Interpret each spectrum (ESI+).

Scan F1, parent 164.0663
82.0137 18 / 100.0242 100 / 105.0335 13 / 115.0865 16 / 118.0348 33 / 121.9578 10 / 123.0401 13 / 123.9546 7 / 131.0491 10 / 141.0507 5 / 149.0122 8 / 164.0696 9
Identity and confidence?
Unknown. Elutes at 3.5 min.

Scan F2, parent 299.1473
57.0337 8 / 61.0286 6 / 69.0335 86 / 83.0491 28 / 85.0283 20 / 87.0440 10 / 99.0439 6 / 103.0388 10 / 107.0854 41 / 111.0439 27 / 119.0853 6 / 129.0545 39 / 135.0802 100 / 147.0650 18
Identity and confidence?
Likely formula C15H22O6 ([M+H]+, ion C15H23O6+). Estimated probability 0.98. Elutes at 3.8 min.
Peak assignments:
57.0337 C3H5O+
61.0286 C2H5O2+
69.0335 C4H5O+
83.0491 C5H7O+
85.0283 C4H5O2+
87.0440 C4H7O2+
99.0439 C5H7O2+
103.0388 C4H7O3+
107.0854 C8H11+
111.0439 C6H7O2+
119.0853 C9H11+
129.0545 C6H9O3+
135.0802 C9H11O+
147.0650 C6H11O4+
Chance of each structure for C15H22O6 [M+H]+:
Cc1ccc(C2OCC(O)C(C(O)C(O)CO)O2)cc1C: 0.14
Cc1ccc(C2OC(CO)C(O)C(C(O)CO)O2)cc1C: 0.11
Cc1ccc(C2OCC(O)C(C(O)C(O)CO)O2)c(C)c1: 0.05
not listed: 0.70

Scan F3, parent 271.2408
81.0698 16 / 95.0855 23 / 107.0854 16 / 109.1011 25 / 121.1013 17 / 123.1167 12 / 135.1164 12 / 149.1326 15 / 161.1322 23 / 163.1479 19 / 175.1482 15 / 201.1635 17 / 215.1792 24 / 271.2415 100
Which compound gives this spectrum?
Ion formula C20H31+; adduct and structure open. Estimated probability 1.00. Elutes at 4.8 min.
Peak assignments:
81.0698 C6H9+
95.0855 C7H11+
107.0854 C8H11+
109.1011 C8H13+
121.1013 C9H13+
123.1167 C9H15+
135.1164 C10H15+
149.1326 C11H17+
161.1322 C12H17+
163.1479 C12H19+
175.1482 C13H19+ (loss of C7H12)
201.1635 C15H21+ (loss of C5H10)
215.1792 C16H23+ (loss of C4H8)
271.2415 C20H31+ precursor

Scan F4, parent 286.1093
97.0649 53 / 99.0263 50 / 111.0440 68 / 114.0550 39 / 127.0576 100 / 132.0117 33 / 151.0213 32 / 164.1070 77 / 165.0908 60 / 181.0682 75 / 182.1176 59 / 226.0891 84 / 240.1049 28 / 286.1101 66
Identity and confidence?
Likely formula C13H19NO4S ([M+H]+, ion C13H20NO4S+). Estimated probability 0.82. Elutes at 3.9 min.
Peak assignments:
97.0649 C6H9O+
99.0263 C5H7S+
111.0440 C6H7O2+
114.0550 C5H8NO2+
127.0576 C7H11S+
132.0117 C4H6NO2S+
151.0213 C8H7OS+
164.1070 C10H14NO+
165.0908 C10H13O2+
181.0682 C10H13OS+
182.1176 C10H16NO2+
226.0891 C11H16NO2S+ (loss of C2H4O2)
240.1049 C12H18NO2S+ (loss of CH2O2)
286.1101 C13H20NO4S+ precursor

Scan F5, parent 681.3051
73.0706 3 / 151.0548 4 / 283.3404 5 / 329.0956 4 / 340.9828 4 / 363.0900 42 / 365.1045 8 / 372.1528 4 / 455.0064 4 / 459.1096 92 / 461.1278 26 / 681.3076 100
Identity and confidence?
Unknown. Elutes at 4.3 min.

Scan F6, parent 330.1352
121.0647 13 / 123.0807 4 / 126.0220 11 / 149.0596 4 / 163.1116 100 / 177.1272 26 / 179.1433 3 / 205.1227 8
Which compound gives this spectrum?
Ion formula C15H24NO5S+; adduct and structure open. Estimated probability 1.00. Elutes at 4.1 min.
Peak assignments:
121.0647 C8H9O+
126.0220 C2H8NO3S+
149.0596 C9H9O2+
163.1116 C11H15O+
177.1272 C12H17O+
205.1227 C13H17O2+

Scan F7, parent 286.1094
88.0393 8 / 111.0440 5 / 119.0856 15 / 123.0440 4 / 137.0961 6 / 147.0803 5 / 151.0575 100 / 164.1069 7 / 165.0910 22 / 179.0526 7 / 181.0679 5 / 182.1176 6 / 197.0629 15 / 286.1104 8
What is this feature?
Ion formula probably C13H20NO4S+. Estimated probability 0.80. Elutes at 3.7 min.
Peak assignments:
88.0393 C3H6NO2+
111.0440 C6H7O2+
119.0856 C9H11+
123.0440 C7H7O2+
137.0961 C9H13O+
147.0803 C10H11O+
151.0575 C9H11S+
164.1069 C10H14NO+
165.0910 C10H13O2+
179.0526 C10H11OS+
181.0679 C10H13OS+
182.1176 C10H16NO2+
197.0629 C10H13O2S+ (loss of C3H7NO2)
286.1104 C13H20NO4S+ precursor

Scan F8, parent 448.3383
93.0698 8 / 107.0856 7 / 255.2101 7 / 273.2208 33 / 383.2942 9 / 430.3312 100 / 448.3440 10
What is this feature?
Ion formula C27H46NO4+; adduct and structure open. Estimated probability 1.00. Elutes at 4.2 min.
Peak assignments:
93.0698 C7H9+
107.0856 C8H11+
255.2101 C19H27+
273.2208 C19H29O+
383.2942 C26H39O2+ (loss of CH7NO2)
430.3312 C27H44NO3+ (loss of H2O)
448.3440 C27H46NO4+ precursor

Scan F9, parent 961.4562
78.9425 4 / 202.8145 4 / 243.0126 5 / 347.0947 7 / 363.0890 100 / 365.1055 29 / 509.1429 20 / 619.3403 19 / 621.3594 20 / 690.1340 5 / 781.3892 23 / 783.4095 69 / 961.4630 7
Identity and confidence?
Unknown. Elutes at 4.4 min.

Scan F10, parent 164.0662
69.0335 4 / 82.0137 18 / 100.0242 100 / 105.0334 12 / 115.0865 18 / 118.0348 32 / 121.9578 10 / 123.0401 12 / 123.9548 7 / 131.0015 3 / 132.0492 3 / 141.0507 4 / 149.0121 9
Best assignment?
Unknown. Elutes at 3.8 min.

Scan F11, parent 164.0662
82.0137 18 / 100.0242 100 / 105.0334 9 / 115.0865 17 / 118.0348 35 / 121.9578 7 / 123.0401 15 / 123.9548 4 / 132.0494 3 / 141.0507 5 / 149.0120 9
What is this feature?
Not annotated. Elutes at 4.7 min.

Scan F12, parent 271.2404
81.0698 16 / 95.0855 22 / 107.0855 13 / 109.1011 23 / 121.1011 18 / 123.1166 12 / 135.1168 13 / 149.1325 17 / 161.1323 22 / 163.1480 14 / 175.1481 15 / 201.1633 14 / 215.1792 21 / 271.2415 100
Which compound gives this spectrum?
Ion formula C20H31+; adduct and structure open. Estimated probability 1.00. Elutes at 4.1 min.
Peak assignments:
81.0698 C6H9+
95.0855 C7H11+
107.0855 C8H11+
109.1011 C8H13+
121.1011 C9H13+
123.1166 C9H15+
135.1168 C10H15+
149.1325 C11H17+
161.1323 C12H17+
163.1480 C12H19+
175.1481 C13H19+ (loss of C7H12)
201.1633 C15H21+ (loss of C5H10)
215.1792 C16H23+ (loss of C4H8)
271.2415 C20H31+ precursor

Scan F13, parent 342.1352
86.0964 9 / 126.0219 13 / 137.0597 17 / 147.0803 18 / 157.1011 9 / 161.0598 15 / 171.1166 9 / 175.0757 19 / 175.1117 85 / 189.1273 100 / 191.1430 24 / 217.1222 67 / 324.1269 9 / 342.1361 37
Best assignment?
Ion formula C16H24NO5S+; adduct and structure open. Estimated probability 0.98. Elutes at 3.6 min.
Peak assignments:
86.0964 C5H12N+
126.0219 C2H8NO3S+
137.0597 C8H9O2+
147.0803 C10H11O+
157.1011 C12H13+
161.0598 C10H9O2+
171.1166 C13H15+
175.0757 C11H11O2+
175.1117 C12H15O+
189.1273 C13H17O+
191.1430 C13H19O+
217.1222 C14H17O2+
324.1269 C16H22NO4S+ (loss of H2O)
342.1361 C16H24NO5S+ precursor

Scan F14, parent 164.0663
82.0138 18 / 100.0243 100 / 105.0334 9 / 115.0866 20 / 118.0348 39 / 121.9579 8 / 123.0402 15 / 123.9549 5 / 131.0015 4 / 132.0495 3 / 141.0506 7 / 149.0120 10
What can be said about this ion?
Not annotated. Elutes at 4.8 min.

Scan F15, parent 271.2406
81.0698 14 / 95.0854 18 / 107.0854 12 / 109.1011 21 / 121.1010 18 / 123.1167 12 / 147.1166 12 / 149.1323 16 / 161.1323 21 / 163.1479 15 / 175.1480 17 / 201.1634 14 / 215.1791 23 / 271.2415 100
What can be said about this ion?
Ion formula C20H31+; adduct and structure open. Estimated probability 1.00. Elutes at 4.4 min.
Peak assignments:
81.0698 C6H9+
95.0854 C7H11+
107.0854 C8H11+
109.1011 C8H13+
121.1010 C9H13+
123.1167 C9H15+
147.1166 C11H15+
149.1323 C11H17+
161.1323 C12H17+
163.1479 C12H19+
175.1480 C13H19+ (loss of C7H12)
201.1634 C15H21+ (loss of C5H10)
215.1791 C16H23+ (loss of C4H8)
271.2415 C20H31+ precursor

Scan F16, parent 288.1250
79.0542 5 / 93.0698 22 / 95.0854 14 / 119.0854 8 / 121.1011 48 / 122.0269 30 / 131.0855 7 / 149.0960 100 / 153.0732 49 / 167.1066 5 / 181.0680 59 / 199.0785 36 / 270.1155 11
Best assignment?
Ion formula C13H22NO4S+; adduct and structure open. Estimated probability 0.99. Elutes at 3.6 min.
Peak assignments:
79.0542 C6H7+
93.0698 C7H9+
95.0854 C7H11+
119.0854 C9H11+
121.1011 C9H13+
122.0269 C3H8NO2S+
131.0855 C10H11+
149.0960 C10H13O+
153.0732 C9H13S+
167.1066 C10H15O2+
181.0680 C10H13OS+
199.0785 C10H15O2S+ (loss of C3H7NO2)
270.1155 C13H20NO3S+ (loss of H2O)

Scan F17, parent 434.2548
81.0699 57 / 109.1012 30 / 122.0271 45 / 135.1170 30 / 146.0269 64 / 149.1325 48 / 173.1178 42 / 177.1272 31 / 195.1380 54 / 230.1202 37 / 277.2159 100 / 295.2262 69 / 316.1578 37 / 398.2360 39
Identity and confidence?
Likely formula C21H39NO6S ([M+H]+, ion C21H40NO6S+). Estimated probability 0.74. Elutes at 4.8 min.
Peak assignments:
81.0699 C6H9+
109.1012 C8H13+
122.0271 C3H8NO2S+
135.1170 C10H15+
146.0269 C5H8NO2S+
149.1325 C11H17+
173.1178 C9H17O3+
177.1272 C12H17O+
195.1380 C12H19O2+
230.1202 C11H20NO2S+
277.2159 C18H29O2+
295.2262 C18H31O3+
316.1578 C15H26NO4S+
398.2360 C21H36NO4S+ (loss of 2 H2O)

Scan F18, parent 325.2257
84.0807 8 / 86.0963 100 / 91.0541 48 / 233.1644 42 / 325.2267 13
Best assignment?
C21H29N2O, seen as [M]+. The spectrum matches Denatonium, CC[N+](CC)(CC(=O)Nc1c(C)cccc1C)Cc1ccccc1 (MSI level 2). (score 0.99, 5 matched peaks). Elutes at 4.5 min.
Peak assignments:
84.0807 C5H10N+
86.0963 C5H12N+
91.0541 C7H7+ benzyl/tropylium
233.1644 C14H21N2O+ (loss of C7H8)
325.2267 C21H29N2O+ precursor

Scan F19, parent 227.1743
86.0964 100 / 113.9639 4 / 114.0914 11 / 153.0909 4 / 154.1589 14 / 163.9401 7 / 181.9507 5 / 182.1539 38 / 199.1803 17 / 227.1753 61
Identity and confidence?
Likely formula C12H22N2O2 ([M+H]+, ion C12H23N2O2+). Estimated probability 0.95. Elutes at 4.3 min.
Peak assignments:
86.0964 C5H12N+
114.0914 C6H12NO+
154.1589 C10H20N+ (loss of C2H3NO2)
182.1539 C11H20NO+ (loss of CH3NO)
199.1803 C11H23N2O+ (loss of CO)
227.1753 C12H23N2O2+ precursor
Chance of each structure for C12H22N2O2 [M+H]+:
Cyclo(L-leucyl-leucyl), CC(C)CC1NC(=O)C(CC(C)C)NC1=O: 0.51
Cyclo-(Leu-Ile), CCC(C)C1N=C(O)C(CC(C)C)N=C1O: 0.04
not listed: 0.45

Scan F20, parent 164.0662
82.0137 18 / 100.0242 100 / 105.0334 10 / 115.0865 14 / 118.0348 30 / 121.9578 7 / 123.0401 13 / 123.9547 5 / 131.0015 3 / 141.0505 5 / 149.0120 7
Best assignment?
Unassigned. Elutes at 4.5 min.

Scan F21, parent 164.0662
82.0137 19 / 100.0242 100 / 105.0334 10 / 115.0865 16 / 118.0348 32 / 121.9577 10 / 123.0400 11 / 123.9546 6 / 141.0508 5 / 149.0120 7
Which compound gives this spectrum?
Unassigned. Elutes at 3.6 min.

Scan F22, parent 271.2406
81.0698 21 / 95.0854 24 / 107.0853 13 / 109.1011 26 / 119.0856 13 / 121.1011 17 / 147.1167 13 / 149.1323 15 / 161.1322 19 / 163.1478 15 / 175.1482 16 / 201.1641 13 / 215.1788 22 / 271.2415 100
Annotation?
Ion formula C20H31+; adduct and structure open. Estimated probability 1.00. Elutes at 4.2 min.
Peak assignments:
81.0698 C6H9+
95.0854 C7H11+
107.0853 C8H11+
109.1011 C8H13+
119.0856 C9H11+
121.1011 C9H13+
147.1167 C11H15+
149.1323 C11H17+
161.1322 C12H17+
163.1478 C12H19+
175.1482 C13H19+ (loss of C7H12)
201.1641 C15H21+ (loss of C5H10)
215.1788 C16H23+ (loss of C4H8)
271.2415 C20H31+ precursor

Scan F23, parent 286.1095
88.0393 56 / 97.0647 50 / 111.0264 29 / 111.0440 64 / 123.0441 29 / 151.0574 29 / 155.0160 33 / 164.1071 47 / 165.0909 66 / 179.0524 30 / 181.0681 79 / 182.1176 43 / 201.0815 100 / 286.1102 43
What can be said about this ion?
Ion formula C13H20NO4S+; adduct and structure open. Estimated probability 0.92. Elutes at 3.6 min.
Peak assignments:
88.0393 C3H6NO2+
97.0647 C6H9O+
111.0264 C6H7S+
111.0440 C6H7O2+
123.0441 C7H7O2+
151.0574 C9H11S+
155.0160 C7H7O2S+
164.1071 C10H14NO+
165.0909 C10H13O2+
179.0524 C10H11OS+
181.0681 C10H13OS+
182.1176 C10H16NO2+
286.1102 C13H20NO4S+ precursor

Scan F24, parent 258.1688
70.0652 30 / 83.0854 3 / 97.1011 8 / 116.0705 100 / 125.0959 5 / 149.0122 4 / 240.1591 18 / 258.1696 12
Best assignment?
Likely formula C13H23NO4 ([M+H]+, ion C13H24NO4+). Estimated probability 0.81. Elutes at 3.7 min.
Peak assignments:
70.0652 C4H8N+
97.1011 C7H13+
116.0705 C5H10NO2+
125.0959 C8H13O+
240.1591 C13H22NO3+ (loss of H2O)
258.1696 C13H24NO4+ precursor
Chance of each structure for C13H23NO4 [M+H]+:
CCCCCC(O)CC(=O)N1CCCC1C(=O)O (in silico): 0.15
not listed: 0.85

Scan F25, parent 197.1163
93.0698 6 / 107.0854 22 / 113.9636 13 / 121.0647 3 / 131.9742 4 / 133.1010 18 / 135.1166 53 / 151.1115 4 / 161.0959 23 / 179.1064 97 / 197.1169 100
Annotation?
Neutral formula C11H16O3 ([M+H]+); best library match Loliolide, SMILES CC1(C)CC(O)CC2(C)OC(=O)C=C12. Elutes at 3.9 min.
Peak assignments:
93.0698 C7H9+
107.0854 C8H11+ (loss of C3H6O3)
121.0647 C8H9O+ (loss of C3H8O2)
133.1010 C10H13+ (loss of CH2O2 + H2O)
135.1166 C10H15+ (loss of CH2O3)
151.1115 C10H15O+ (loss of CH2O2)
161.0959 C11H13O+ (loss of 2 H2O)
179.1064 C11H15O2+ (loss of H2O)
197.1169 C11H17O3+ precursor

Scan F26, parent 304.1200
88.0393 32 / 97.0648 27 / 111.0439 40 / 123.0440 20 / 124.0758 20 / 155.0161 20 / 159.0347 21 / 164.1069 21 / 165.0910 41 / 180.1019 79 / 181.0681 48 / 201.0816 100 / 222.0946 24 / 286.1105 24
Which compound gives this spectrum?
Ion formula C13H22NO5S+; adduct and structure open. Estimated probability 0.99. Elutes at 3.5 min.
Peak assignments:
88.0393 C3H6NO2+
97.0648 C6H9O+
111.0439 C6H7O2+
123.0440 C7H7O2+
124.0758 C7H10NO+
155.0161 C7H7O2S+
164.1069 C10H14NO+
165.0910 C10H13O2+
180.1019 C10H14NO2+
181.0681 C10H13OS+
222.0946 C12H16NOS+ (loss of CH6O4)
286.1105 C13H20NO4S+ (loss of H2O)

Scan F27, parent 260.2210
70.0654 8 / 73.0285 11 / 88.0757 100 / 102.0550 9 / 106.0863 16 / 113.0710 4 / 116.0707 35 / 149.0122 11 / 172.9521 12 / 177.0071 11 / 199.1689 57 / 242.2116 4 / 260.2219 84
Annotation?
Likely formula C14H29NO3 ([M+H]+, ion C14H30NO3+). Estimated probability 0.97. Elutes at 4.9 min.
Peak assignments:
70.0654 C4H8N+
73.0285 C3H5O2+
88.0757 C4H10NO+
102.0550 C4H8NO2+
106.0863 C4H12NO2+
116.0707 C5H10NO2+
199.1689 C12H23O2+ (loss of C2H7NO)
242.2116 C14H28NO2+ (loss of H2O)
260.2219 C14H30NO3+ precursor
Chance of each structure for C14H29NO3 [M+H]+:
N,N-bis(2-hydroxyethyl)decanamide, CCCCCCCCCC(=O)N(CCO)CCO: 0.41
not listed: 0.59

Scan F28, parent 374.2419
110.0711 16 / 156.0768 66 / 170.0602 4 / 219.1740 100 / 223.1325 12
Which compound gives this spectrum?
Likely formula C21H31N3O3 ([M+H]+, ion C21H32N3O3+). Estimated probability 0.97. Elutes at 3.8 min.
Peak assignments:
110.0711 C5H8N3+
156.0768 C6H10N3O2+
219.1740 C15H23O+
223.1325 C13H19O3+
Chance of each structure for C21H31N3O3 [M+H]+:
CC(C)(C)c1cc(CNC(Cc2cnc[nH]2)C(=O)O)cc(C(C)(C)C)c1O (in silico): 0.20
not listed: 0.80

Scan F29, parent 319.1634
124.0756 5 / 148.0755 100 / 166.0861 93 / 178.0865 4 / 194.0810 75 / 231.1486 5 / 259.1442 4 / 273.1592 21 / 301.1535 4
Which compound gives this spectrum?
Likely formula C17H22N2O4 ([M+H]+, ion C17H23N2O4+). Estimated probability 0.95. Elutes at 4.1 min.
Peak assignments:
124.0756 C7H10NO+
148.0755 C9H10NO+
166.0861 C9H12NO2+
194.0810 C10H12NO3+
231.1486 C14H19N2O+ (loss of C3H4O3)
273.1592 C16H21N2O2+ (loss of CH2O2)
301.1535 C17H21N2O3+ (loss of H2O)

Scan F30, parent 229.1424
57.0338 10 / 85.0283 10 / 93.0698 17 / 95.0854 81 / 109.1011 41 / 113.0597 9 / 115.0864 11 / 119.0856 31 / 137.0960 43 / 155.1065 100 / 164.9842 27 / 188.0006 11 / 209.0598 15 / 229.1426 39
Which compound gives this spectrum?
Likely formula C12H20O4 ([M+H]+, ion C12H21O4+). Estimated probability 0.94. Elutes at 4.7 min.
Peak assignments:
57.0338 C3H5O+
85.0283 C4H5O2+
93.0698 C7H9+
95.0854 C7H11+
109.1011 C8H13+
113.0597 C6H9O2+
119.0856 C9H11+
137.0960 C9H13O+ (loss of C3H8O3)
155.1065 C9H15O2+ (loss of C3H6O2)
229.1426 C12H21O4+ precursor

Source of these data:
Organism or sample type: Ursus arctos
Instrument: Q Exactive
Study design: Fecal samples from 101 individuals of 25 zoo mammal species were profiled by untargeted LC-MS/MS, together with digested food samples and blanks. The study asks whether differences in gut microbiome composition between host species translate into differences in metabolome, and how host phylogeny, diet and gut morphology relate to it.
Extract: 50% methanol
Method: LC-MS/MS, Q Exactive, DDA
Material: feces
Study: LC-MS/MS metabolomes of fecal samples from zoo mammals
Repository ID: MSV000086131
